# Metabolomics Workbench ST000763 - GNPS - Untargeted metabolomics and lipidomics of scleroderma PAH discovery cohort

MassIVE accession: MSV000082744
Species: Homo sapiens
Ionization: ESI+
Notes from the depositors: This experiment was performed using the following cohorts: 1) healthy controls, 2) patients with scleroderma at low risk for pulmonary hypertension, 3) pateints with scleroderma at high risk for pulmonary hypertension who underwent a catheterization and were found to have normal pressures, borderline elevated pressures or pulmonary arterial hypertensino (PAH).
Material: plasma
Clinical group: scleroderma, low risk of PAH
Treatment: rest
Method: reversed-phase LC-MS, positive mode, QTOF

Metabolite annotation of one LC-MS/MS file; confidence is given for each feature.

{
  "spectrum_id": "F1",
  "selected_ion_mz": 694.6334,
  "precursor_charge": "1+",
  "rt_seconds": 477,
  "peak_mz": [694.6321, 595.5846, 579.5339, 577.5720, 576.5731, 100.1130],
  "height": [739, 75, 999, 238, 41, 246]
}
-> Tentative composition C43H84NO5+. Estimated probability 0.70.
Peaks:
- 694.6321: C43H84NO5+ precursor
- 595.5846: C42H75O+ (loss of CH9NO4)
- 579.5339: C37H71O4+
- 577.5720: C42H73+
- 576.5731: C38H74NO2+
- 100.1130: C6H14N+

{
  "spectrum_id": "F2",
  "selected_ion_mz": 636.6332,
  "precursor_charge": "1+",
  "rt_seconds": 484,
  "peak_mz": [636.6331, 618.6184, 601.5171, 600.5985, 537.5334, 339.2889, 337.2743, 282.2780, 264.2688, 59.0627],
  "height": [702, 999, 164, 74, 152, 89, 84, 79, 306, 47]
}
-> Likely formula C41H81NO3 ([M+H]+, ion C41H82NO3+). Estimated probability 0.96.
Peaks:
- 636.6331: C41H82NO3+ precursor
- 618.6184: C41H80NO2+ (loss of H2O)
- 339.2889: C21H39O3+
- 337.2743: C21H37O3+
- 282.2780: C18H36NO+
- 264.2688: C18H34N+

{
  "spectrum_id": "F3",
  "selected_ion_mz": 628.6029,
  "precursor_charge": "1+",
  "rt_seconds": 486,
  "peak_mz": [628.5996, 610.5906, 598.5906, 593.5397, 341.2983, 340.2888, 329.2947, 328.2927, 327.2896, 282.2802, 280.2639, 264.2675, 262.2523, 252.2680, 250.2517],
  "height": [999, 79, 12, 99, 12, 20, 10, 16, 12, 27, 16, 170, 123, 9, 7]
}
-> Composition C42H78NO2+; not identified further. Estimated probability 0.99.
Peaks:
- 628.5996: C42H78NO2+ precursor
- 610.5906: C42H76NO+ (loss of H2O)
- 598.5906: C41H76NO+ (loss of CH2O)
- 282.2802: C18H36NO+
- 280.2639: C18H34NO+
- 264.2675: C18H34N+
- 262.2523: C18H32N+
- 252.2680: C17H34N+
- 250.2517: C17H32N+

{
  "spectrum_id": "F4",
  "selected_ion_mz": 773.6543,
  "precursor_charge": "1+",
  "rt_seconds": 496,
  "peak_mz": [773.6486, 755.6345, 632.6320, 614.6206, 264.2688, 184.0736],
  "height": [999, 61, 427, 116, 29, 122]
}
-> Composition C44H90N2O6P+; not identified further. Estimated probability 1.00.
Peaks:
- 773.6486: C44H90N2O6P+ precursor
- 632.6320: C42H82NO2+
- 614.6206: C42H80NO+
- 264.2688: C18H34N+
- 184.0736: C5H15NO4P+

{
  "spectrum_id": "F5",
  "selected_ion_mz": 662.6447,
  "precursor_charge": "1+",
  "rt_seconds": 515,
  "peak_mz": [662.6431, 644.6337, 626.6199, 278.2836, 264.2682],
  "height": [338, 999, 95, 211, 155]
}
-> Composition C43H84NO3+; not identified further. Estimated probability 1.00.
Peaks:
- 662.6431: C43H84NO3+ precursor
- 644.6337: C43H82NO2+ (loss of H2O)
- 626.6199: C43H80NO+ (loss of 2 H2O)
- 278.2836: C19H36N+
- 264.2682: C18H34N+

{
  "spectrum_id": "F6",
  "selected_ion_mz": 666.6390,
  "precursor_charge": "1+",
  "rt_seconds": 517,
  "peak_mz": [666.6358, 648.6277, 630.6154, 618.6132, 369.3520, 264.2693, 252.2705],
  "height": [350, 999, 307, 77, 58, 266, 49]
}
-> Lipid Cer 42:1;O3 (C42H83NO4, [M+H]+); chains and positions are not fixed. Estimated probability 0.99.
Peaks:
- 666.6358: C42H84NO4+ precursor
- 648.6277: C42H82NO3+ (loss of H2O)
- 630.6154: C42H80NO2+ (loss of 2 H2O)
- 264.2693: C18H34N+

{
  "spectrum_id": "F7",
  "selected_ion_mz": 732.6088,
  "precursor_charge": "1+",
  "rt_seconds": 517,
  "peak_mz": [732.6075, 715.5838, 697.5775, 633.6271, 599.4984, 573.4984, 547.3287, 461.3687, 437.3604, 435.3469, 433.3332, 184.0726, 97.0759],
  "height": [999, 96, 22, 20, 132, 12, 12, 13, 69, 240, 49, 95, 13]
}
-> Lipid: TG 42:4 (C45H78O6, [M+NH4]+). Only the total of carbons and double bonds is known.
Peaks:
- 732.6075: C45H82NO6+ precursor
- 715.5838: C45H79O6+ (loss of NH3)
- 697.5775: C45H77O5+ (loss of H2O + NH3)
- 437.3604: C27H49O4+
- 435.3469: C27H47O4+
- 433.3332: C27H45O4+

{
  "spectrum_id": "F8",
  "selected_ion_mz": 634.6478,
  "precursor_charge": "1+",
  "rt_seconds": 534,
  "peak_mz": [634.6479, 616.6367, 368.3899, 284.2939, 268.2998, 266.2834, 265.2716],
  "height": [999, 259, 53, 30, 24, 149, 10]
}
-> Composition C42H84NO2+; not identified further. Estimated probability 1.00.
Peaks:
- 634.6479: C42H84NO2+ precursor
- 616.6367: C42H82NO+ (loss of H2O)
- 368.3899: C24H50NO+
- 284.2939: C18H38NO+
- 268.2998: C18H38N+
- 266.2834: C18H36N+

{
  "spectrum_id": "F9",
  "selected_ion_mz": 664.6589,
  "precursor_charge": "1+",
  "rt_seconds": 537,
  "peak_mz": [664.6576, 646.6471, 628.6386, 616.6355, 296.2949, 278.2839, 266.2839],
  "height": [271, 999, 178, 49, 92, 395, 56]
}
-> Composition C43H86NO3+; not identified further. Class: Sphingolipids. Estimated probability 1.00.
Peaks:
- 664.6576: C43H86NO3+ precursor
- 646.6471: C43H84NO2+ (loss of H2O)
- 628.6386: C43H82NO+ (loss of 2 H2O)
- 616.6355: C42H82NO+ (loss of CH4O2)
- 296.2949: C19H38NO+
- 278.2839: C19H36N+
- 266.2839: C18H36N+

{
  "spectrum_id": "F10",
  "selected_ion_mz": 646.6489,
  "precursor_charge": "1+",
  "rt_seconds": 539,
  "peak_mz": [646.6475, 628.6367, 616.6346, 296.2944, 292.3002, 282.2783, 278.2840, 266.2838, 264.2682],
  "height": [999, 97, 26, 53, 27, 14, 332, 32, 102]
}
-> Composition C43H84NO2+; not identified further. Estimated probability 0.99.
Peaks:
- 646.6475: C43H84NO2+ precursor
- 628.6367: C43H82NO+ (loss of H2O)
- 296.2944: C19H38NO+
- 292.3002: C20H38N+
- 282.2783: C18H36NO+
- 278.2840: C19H36N+
- 266.2838: C18H36N+
- 264.2682: C18H34N+

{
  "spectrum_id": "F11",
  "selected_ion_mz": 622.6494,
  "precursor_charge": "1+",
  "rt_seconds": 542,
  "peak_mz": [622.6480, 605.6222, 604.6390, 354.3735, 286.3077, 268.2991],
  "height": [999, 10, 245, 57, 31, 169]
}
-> Composition C41H84NO2+; not identified further. Estimated probability 1.00.
Peaks:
- 622.6480: C41H84NO2+ precursor
- 605.6222: C41H81O2+ (loss of NH3)
- 604.6390: C41H82NO+ (loss of H2O)
- 354.3735: C23H48NO+
- 268.2991: C18H38N+

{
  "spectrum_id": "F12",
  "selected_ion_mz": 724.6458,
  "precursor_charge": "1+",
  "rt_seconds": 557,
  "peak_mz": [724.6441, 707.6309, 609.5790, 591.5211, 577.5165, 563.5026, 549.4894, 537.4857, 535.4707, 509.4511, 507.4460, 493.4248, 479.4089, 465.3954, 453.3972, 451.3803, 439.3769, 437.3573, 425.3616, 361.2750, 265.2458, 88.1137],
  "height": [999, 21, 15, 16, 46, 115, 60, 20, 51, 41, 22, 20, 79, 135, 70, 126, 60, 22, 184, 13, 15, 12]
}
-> triacylglycerol; TG 41:1; C44H82O6; [M+NH4]+. Only the total of carbons and double bonds is known.
Peaks:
- 724.6441: C44H86NO6+ precursor
- 609.5790: C39H77O4+
- 577.5165: C37H69O4+
- 563.5026: C36H67O4+
- 549.4894: C35H65O4+
- 537.4857: C34H65O4+
- 535.4707: C34H63O4+
- 493.4248: C31H57O4+
- 479.4089: C30H55O4+
- 465.3954: C29H53O4+
- 451.3803: C28H51O4+
- 439.3769: C27H51O4+
- 425.3616: C26H49O4+
- 361.2750: C23H37O3+

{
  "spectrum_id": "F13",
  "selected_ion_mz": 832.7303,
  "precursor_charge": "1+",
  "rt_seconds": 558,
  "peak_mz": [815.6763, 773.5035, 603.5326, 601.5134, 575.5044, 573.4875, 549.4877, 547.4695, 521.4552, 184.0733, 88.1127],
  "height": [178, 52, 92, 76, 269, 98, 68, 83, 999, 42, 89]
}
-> Likely formula C52H94O6 ([M+NH4]+, ion C52H98NO6+). Class: Glycerolipids. Estimated probability 0.97.
Peaks:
- 603.5326: C39H71O4+
- 575.5044: C37H67O4+
- 573.4875: C37H65O4+
- 549.4877: C35H65O4+
- 547.4695: C35H63O4+
- 521.4552: C33H61O4+

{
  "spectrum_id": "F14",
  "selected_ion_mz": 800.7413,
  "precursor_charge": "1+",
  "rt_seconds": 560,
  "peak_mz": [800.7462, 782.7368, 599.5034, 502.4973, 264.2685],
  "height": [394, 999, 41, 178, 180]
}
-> Likely formula C52H97NO4 ([M+H]+, ion C52H98NO4+). Estimated probability 0.91.
Peaks:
- 800.7462: C52H98NO4+ precursor
- 782.7368: C52H96NO3+ (loss of H2O)
- 502.4973: C34H64NO+
- 264.2685: C18H34N+
Candidates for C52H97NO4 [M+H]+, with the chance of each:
- CCCCCC=CCC=CCCCCCCCC(=O)OCC(NC(=O)CCCCCCCCCCCCCCC)C(O)C=CCCCCCCCCCCCCC (in silico) (18%)
- something else (82%)

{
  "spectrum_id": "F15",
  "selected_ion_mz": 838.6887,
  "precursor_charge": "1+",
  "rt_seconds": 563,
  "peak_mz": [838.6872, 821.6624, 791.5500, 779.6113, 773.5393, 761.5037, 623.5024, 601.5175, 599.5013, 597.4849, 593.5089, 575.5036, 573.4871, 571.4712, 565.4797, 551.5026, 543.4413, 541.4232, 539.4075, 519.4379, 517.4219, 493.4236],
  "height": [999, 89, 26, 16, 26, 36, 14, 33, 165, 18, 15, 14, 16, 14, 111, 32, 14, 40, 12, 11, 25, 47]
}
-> triacylglycerol; TG 50:7; C53H88O6; [M+NH4]+. Sum composition; the individual chains are not resolved.
Peaks:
- 838.6872: C53H92NO6+ precursor
- 821.6624: C53H89O6+ (loss of NH3)
- 623.5024: C41H67O4+
- 601.5175: C39H69O4+
- 599.5013: C39H67O4+
- 597.4849: C39H65O4+
- 575.5036: C37H67O4+
- 573.4871: C37H65O4+
- 571.4712: C37H63O4+
- 565.4797: C35H65O5+
- 551.5026: C35H67O4+
- 543.4413: C35H59O4+
- 541.4232: C35H57O4+
- 539.4075: C35H55O4+
- 519.4379: C33H59O4+
- 517.4219: C33H57O4+
- 493.4236: C31H57O4+

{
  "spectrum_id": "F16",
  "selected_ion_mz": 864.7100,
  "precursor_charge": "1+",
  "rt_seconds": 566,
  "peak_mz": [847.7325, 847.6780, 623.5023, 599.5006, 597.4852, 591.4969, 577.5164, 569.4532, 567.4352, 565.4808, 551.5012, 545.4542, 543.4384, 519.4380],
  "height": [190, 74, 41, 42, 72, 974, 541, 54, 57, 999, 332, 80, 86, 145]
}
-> Tentative composition C55H94NO6+.
Peaks:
- 847.6780: C55H91O6+ (loss of NH3)
- 623.5023: C41H67O4+
- 599.5006: C39H67O4+
- 597.4852: C39H65O4+
- 591.4969: C37H67O5+
- 577.5164: C37H69O4+
- 569.4532: C37H61O4+
- 565.4808: C35H65O5+
- 551.5012: C35H67O4+
- 545.4542: C35H61O4+
- 543.4384: C35H59O4+
- 519.4380: C33H59O4+

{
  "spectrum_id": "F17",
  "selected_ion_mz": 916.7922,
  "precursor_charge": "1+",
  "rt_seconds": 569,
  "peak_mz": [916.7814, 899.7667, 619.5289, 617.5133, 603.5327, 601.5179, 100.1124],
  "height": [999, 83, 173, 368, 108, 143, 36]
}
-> Composition C57H106NO7+; not identified further. Class: Glycerolipids. Estimated probability 0.99.
Peaks:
- 899.7667: C57H103O7+ (loss of NH3)
- 619.5289: C39H71O5+
- 617.5133: C39H69O5+
- 603.5327: C39H71O4+
- 601.5179: C39H69O4+

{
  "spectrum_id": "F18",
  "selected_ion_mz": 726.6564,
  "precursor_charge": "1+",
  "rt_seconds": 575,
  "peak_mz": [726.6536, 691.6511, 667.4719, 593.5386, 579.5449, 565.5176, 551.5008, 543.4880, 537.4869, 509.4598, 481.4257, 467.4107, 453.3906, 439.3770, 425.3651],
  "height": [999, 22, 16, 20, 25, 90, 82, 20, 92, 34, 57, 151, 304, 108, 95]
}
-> [M+NH4]+ of TG 41:0, C44H84O6 (rule-based lipid annotation). Sum composition; the individual chains are not resolved.
Peaks:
- 726.6536: C44H88NO6+ precursor
- 565.5176: C36H69O4+
- 551.5008: C35H67O4+
- 537.4869: C34H65O4+
- 509.4598: C32H61O4+
- 481.4257: C30H57O4+
- 467.4107: C29H55O4+
- 439.3770: C27H51O4+
- 425.3651: C26H49O4+

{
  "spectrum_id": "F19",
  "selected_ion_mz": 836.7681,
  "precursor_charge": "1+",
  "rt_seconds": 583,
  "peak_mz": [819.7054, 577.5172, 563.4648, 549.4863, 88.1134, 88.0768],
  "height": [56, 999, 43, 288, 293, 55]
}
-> Composition C52H102NO6+; not identified further. Estimated probability 0.99.
Peaks:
- 577.5172: C37H69O4+
- 549.4863: C35H65O4+

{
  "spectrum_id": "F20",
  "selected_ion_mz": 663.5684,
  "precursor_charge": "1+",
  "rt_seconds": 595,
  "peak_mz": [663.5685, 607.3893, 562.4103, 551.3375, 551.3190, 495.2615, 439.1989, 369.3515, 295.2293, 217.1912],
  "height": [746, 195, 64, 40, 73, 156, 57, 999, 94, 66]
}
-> Likely formula C45H74O3 ([M+H]+, ion C45H75O3+). Estimated probability 0.93.
Peaks:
- 663.5685: C45H75O3+ precursor
- 369.3515: C27H45+

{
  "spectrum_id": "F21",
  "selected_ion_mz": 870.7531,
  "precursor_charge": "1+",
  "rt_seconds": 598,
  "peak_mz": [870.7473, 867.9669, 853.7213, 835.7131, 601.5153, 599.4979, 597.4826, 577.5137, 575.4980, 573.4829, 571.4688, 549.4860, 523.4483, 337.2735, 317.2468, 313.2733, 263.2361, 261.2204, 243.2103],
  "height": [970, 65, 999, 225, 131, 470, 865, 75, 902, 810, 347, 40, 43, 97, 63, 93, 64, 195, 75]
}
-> Formula only (level 4): ion C55H100NO6+; adduct uncertain.
Peaks:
- 870.7473: C55H100NO6+ precursor
- 835.7131: C55H95O5+ (loss of H2O + NH3)
- 601.5153: C39H69O4+
- 571.4688: C37H63O4+
- 549.4860: C35H65O4+
- 523.4483: C36H59O2+
- 337.2735: C21H37O3+
- 317.2468: C21H33O2+
- 313.2733: C19H37O3+
- 263.2361: C18H31O+
- 261.2204: C18H29O+
- 243.2103: C18H27+

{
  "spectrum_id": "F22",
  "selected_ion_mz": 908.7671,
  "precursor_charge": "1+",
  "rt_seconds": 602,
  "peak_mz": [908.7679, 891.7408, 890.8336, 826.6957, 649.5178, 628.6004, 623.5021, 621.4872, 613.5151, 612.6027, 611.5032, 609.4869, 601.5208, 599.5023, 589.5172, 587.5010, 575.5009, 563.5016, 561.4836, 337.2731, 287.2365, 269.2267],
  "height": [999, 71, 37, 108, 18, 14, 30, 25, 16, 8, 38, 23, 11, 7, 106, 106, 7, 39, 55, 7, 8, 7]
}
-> Composition C58H102NO6+; not identified further. Estimated probability 0.97.
Peaks:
- 908.7679: C58H102NO6+ precursor
- 891.7408: C58H99O6+ (loss of NH3)
- 826.6957: C52H92NO6+ (loss of C6H10)
- 649.5178: C43H69O4+
- 628.6004: C42H78NO2+
- 623.5021: C41H67O4+
- 621.4872: C41H65O4+
- 613.5151: C40H69O4+
- 611.5032: C40H67O4+
- 609.4869: C40H65O4+
- 601.5208: C39H69O4+
- 599.5023: C39H67O4+
- 589.5172: C38H69O4+
- 587.5010: C38H67O4+
- 575.5009: C37H67O4+
- 563.5016: C36H67O4+
- 337.2731: C21H37O3+
- 287.2365: C20H31O+
- 269.2267: C20H29+

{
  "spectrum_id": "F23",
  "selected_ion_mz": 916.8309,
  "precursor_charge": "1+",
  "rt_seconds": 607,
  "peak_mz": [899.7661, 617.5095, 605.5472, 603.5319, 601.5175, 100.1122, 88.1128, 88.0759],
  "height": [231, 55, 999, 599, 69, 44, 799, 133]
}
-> Composition C58H110NO6+; not identified further. Class: Glycerolipids. Estimated probability 0.95.
Peaks:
- 605.5472: C39H73O4+
- 603.5319: C39H71O4+
- 601.5175: C39H69O4+

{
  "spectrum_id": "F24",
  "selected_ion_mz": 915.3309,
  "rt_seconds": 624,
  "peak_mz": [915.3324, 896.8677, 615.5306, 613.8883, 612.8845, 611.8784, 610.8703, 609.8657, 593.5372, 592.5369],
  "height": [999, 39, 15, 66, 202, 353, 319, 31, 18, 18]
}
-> No annotation.

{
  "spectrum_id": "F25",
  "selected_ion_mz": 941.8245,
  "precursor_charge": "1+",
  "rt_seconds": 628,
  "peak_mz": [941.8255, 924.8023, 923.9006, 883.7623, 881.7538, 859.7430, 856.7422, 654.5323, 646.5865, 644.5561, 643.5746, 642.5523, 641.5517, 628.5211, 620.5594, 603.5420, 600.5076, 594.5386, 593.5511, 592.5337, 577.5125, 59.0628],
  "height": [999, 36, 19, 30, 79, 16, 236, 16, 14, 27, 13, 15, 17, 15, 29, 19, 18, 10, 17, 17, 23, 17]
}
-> Composition C59H109N2O6+; not identified further. Another ion of the same compound would help confirm this. Estimated probability 0.93.
Peaks:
- 941.8255: C59H109N2O6+ precursor
- 924.8023: C59H106NO6+ (loss of NH3)
- 883.7623: C56H101NO6+•
- 881.7538: C57H101O6+ (loss of C2H8N2)
- 856.7422: C54H98NO6+ (loss of C5H11N)
- 641.5517: C42H73O4+
- 620.5594: C39H74NO4+
- 593.5511: C38H73O4+
- 577.5125: C32H69N2O6+
